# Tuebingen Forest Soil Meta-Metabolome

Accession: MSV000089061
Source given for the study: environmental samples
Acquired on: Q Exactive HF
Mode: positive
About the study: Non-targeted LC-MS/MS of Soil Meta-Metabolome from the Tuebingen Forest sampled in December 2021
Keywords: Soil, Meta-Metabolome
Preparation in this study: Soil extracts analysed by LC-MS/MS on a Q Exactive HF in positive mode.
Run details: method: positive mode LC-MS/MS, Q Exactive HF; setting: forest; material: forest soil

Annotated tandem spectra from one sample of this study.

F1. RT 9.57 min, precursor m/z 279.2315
'81.0704': 100 <C6H9+>
'95.0859': 93 <C7H11+>
'67.0548': 70 <C5H7+>
'109.1014': 55 <C8H13+>
'69.0705': 42 <C5H9+>
'279.2318': 36 <precursor>
'93.0702': 36 <C7H9+>
'121.1012': 32
'107.0857': 29 <C8H11+>
'135.1168': 24
'123.1169': 23
'79.0547': 21 <C6H7+>
'83.0860': 21 <C6H11+>
'261.2210': 21 <C18H29O+ (loss of H2O)>
'55.0549': 19 <C4H7+>
'133.1012': 13
'147.1168': 13
'97.0651': 12 <C6H9O+>
Identity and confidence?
The ion is C18H31O2+.

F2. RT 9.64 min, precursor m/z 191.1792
'191.1792': 100 <precursor>
'135.1168': 73
'95.0859': 55 <C7H11+ (loss of C7H12)>
'121.1013': 55
'109.1014': 50 <C8H13+ (loss of C6H10)>
'149.1324': 37 <C11H17+ (loss of C3H6)>
'107.0858': 35 <C8H11+ (loss of C6H12)>
'69.0705': 27 <C5H9+>
'93.0703': 23 <C7H9+ (loss of C7H14)>
'83.0860': 15 <C6H11+>
'81.0704': 12 <C6H9+>
'136.1202': 8
'97.1015': 7 <C7H13+ (loss of C7H10)>
'123.1169': 7
'55.0549': 7 <C4H7+>
'147.1168': 7
'67.0548': 6 <C5H7+>
'57.0705': 6 <C4H9+>
Best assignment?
The ion is C14H23+.

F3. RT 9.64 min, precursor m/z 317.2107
'317.2106': 100 <precursor>
'191.1792': 82 <C14H23+>
'271.2050': 46 <C19H27O+ (loss of CH2O2)>
'179.0701': 40 <C10H11O3+>
'95.0859': 33 <C7H11+>
'109.1014': 33 <C8H13+>
'149.0960': 33
'215.1429': 26 <C15H19O+>
'253.1947': 23 <C19H25+ (loss of CH2O2 + H2O)>
'121.1013': 22
'123.1169': 20
'81.0704': 20 <C6H9+>
'107.0858': 20 <C8H11+>
'135.1168': 18
'197.1324': 18 <C15H17+>
'163.1116': 17 <C11H15O+>
'69.0705': 15 <C5H9+>
'299.2003': 15 <C20H27O2+ (loss of H2O)>
Annotation?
The ion is C20H29O3+.

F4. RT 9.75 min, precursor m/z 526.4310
'89.0601': 100
'133.0858': 46
'57.0705': 43 <C4H9+>
'71.0861': 35 <C5H11+>
'74.0969': 25
'85.1016': 21 <C6H13+>
'177.1119': 10
'81.0704': 7 <C6H9+>
'95.0859': 6 <C7H11+>
'69.0704': 6 <C5H9+>
'123.1168': 5
'87.0445': 5 <C4H7O2+>
'73.0653': 5 <C4H9O+>
'90.0634': 4
'109.1013': 4
'83.0860': 3
'99.1171': 3
'327.2004': 3
Annotation?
The ion is C27H60NO8+.

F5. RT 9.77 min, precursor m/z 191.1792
'191.1792': 100 <precursor>
'135.1167': 75
'95.0859': 54 <C7H11+ (loss of C7H12)>
'121.1012': 52
'109.1014': 50 <C8H13+ (loss of C6H10)>
'149.1324': 37 <C11H17+ (loss of C3H6)>
'107.0857': 37 <C8H11+ (loss of C6H12)>
'69.0704': 28 <C5H9+>
'93.0703': 23 <C7H9+ (loss of C7H14)>
'83.0860': 15 <C6H11+>
'81.0704': 12 <C6H9+>
'136.1201': 8
'55.0549': 7 <C4H7+>
'123.1169': 7
'97.1015': 7 <C7H13+ (loss of C7H10)>
'57.0705': 6 <C4H9+>
'67.0548': 6 <C5H7+>
'147.1167': 6
Best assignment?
The ion is C14H23+.

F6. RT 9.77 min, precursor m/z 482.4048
'89.0602': 100
'133.0860': 44
'57.0706': 38 <C4H9+>
'71.0861': 38 <C5H11+>
'85.1017': 21 <C6H13+>
'177.1121': 11
'74.0970': 10
'283.1748': 7 <C12H27O7+>
'69.0705': 6 <C5H9+>
'95.0860': 6 <C7H11+>
'81.0705': 5 <C6H9+>
'109.1015': 5 <C8H13+>
'83.0860': 4 <C6H11+>
'107.0858': 4 <C8H11+>
'90.0635': 4
'135.1168': 4
'121.1014': 3
'93.0703': 3
What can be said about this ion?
Ion C25H56NO7+, likely [M+NH4]+ of C25H52O7; structure open.
Chance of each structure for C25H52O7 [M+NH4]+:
- CCCCCCCCCCCCCOCCOCCOCCOCCOCCOCCO, p=0.30
- CC(C)CCCCCCCCCCOCCOCCOCCOCCOCCOCCO, p=0.11
- something else, p=0.59

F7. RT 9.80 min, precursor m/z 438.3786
'89.0601': 100
'133.0855': 46
'57.0705': 45 <C4H9+>
'71.0861': 41 <C5H11+>
'85.1016': 26 <C6H13+>
'239.1485': 16 <C10H23O6+>
'69.0704': 15 <C5H9+>
'95.0859': 14 <C7H11+>
'81.0704': 13 <C6H9+>
'109.1014': 10 <C8H13+>
'107.0858': 10 <C8H11+>
'121.1012': 9
'83.0860': 8 <C6H11+>
'93.0703': 7 <C7H9+>
'135.1167': 7
'133.1006': 7
'177.1119': 7
'119.0856': 6 <C9H11+>
Which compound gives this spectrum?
Ion C23H52NO6+, likely [M+NH4]+ of C23H48O6; structure open. Likely class: Organooxygen compounds.
Chance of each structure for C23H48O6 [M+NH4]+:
- 2-[2-[2-[2-(2-tridecoxyethoxy)ethoxy]ethoxy]ethoxy]ethanol, CCCCCCCCCCCCCOCCOCCOCCOCCOCCO, p=0.29
- something else, p=0.71

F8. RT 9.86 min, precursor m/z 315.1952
'187.1115': 100 <C13H15O+>
'315.1949': 35 <precursor>
'269.1896': 15 <C19H25O+ (loss of CH2O2)>
'188.1149': 15
'271.2051': 14 <C19H27O+ (loss of CO2)>
'147.0803': 12
'199.1117': 12 <C14H15O+>
'215.1429': 11
'213.1272': 10 <C15H17O+>
'149.0960': 9
'227.1428': 9 <C16H19O+ (loss of C4H8O2)>
'253.1947': 8
'171.0803': 7 <C12H11O+>
'197.1322': 7 <C15H17+>
'163.1116': 6 <C11H15O+>
'107.0858': 6 <C8H11+>
'131.0855': 6
'109.1013': 6 <C8H13+>
Identity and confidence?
Tentative: 1,4a-dimethyl-9-oxo-7-propan-2-yl-3,4,10,10a-tetrahydro-2H-phenanthrene-1-carboxylic acid (C20H26O3, [M+H]+), CC(C)c1ccc2c(c1)C(=O)CC1C(C)(C(=O)O)CCCC21C, or a close isomer.

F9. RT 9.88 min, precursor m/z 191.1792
'191.1792': 100 <precursor>
'135.1167': 74
'121.1012': 55
'95.0858': 55 <C7H11+ (loss of C7H12)>
'109.1014': 53 <C8H13+ (loss of C6H10)>
'107.0857': 39 <C8H11+ (loss of C6H12)>
'149.1323': 38 <C11H17+ (loss of C3H6)>
'69.0704': 31 <C5H9+>
'93.0702': 27 <C7H9+ (loss of C7H14)>
'83.0860': 17 <C6H11+>
'81.0703': 15 <C6H9+>
'147.1168': 12
'97.1014': 9 <C7H13+ (loss of C7H10)>
'136.1201': 8
'133.1012': 8
'67.0548': 7 <C5H7+>
'55.0549': 7 <C4H7+>
'123.1169': 7
Which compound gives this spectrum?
The ion is C14H23+.

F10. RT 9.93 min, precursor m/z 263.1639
'123.0441': 100 <C7H7O2+>
'263.1635': 69 <precursor>
'161.0596': 57 <C10H9O2+>
'149.0596': 44 <C9H9O2+>
'175.0753': 37 <C11H11O2+ (loss of C5H12O)>
'55.0549': 33 <C4H7+>
'95.0859': 21 <C7H11+>
'81.0704': 20 <C6H9+>
'165.0546': 20 <C9H9O3+ (loss of C7H14)>
'163.0755': 17 <C10H11O2+>
'195.1167': 16 <C15H15+ (loss of CH8O3)>
'137.0596': 16 <C8H9O2+>
'223.1482': 15
'109.1014': 14 <C8H13+>
'151.0388': 13 <C8H7O3+>
'69.0705': 12 <C5H9+>
'57.0705': 12 <C4H9+>
'67.0548': 11 <C5H7+>
Identity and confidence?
The ion is C16H23O3+.

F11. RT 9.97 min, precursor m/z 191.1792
'191.1793': 100 <precursor>
'135.1168': 75
'121.1014': 57
'95.0859': 56 <C7H11+ (loss of C7H12)>
'109.1015': 51 <C8H13+ (loss of C6H10)>
'107.0858': 38 <C8H11+ (loss of C6H12)>
'149.1324': 37 <C11H17+ (loss of C3H6)>
'69.0705': 30 <C5H9+>
'93.0703': 24 <C7H9+ (loss of C7H14)>
'83.0861': 16 <C6H11+>
'81.0704': 13 <C6H9+>
'136.1201': 8
'147.1168': 8
'55.0549': 8 <C4H7+>
'97.1015': 8 <C7H13+ (loss of C7H10)>
'67.0549': 7 <C5H7+>
'123.1169': 7
'57.0706': 6 <C4H9+>
What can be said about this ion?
The ion is C14H23+.

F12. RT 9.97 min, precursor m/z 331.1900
'149.0232': 100 <C8H5O3+>
'331.1893': 43 <precursor>
'203.1065': 37 <C13H15O2+>
'109.1014': 26 <C8H13+>
'273.2207': 25
'107.0858': 24 <C8H11+>
'255.2103': 22
'269.1895': 22 <C19H25O+ (loss of CH2O3)>
'315.1950': 21
'287.2003': 21 <C19H27O2+ (loss of CO2)>
'167.0338': 18 <C8H7O4+>
'149.0960': 17
'147.1168': 17
'123.1169': 16
'95.0859': 16 <C7H11+>
'81.0704': 16 <C6H9+>
'285.1846': 14 <C19H25O2+ (loss of CH2O2)>
'121.1013': 14
Identity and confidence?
Ion C20H27O4+, likely [M+H]+ of C20H26O4; structure open.
Chance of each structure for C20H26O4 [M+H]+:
- 15-Hydroxy-7-oxodehydroabietic acid, CC(C)(O)c1ccc2c(c1)C(=O)CC1C(C)(C(=O)O)CCCC21C, p=0.15
- something else, p=0.85
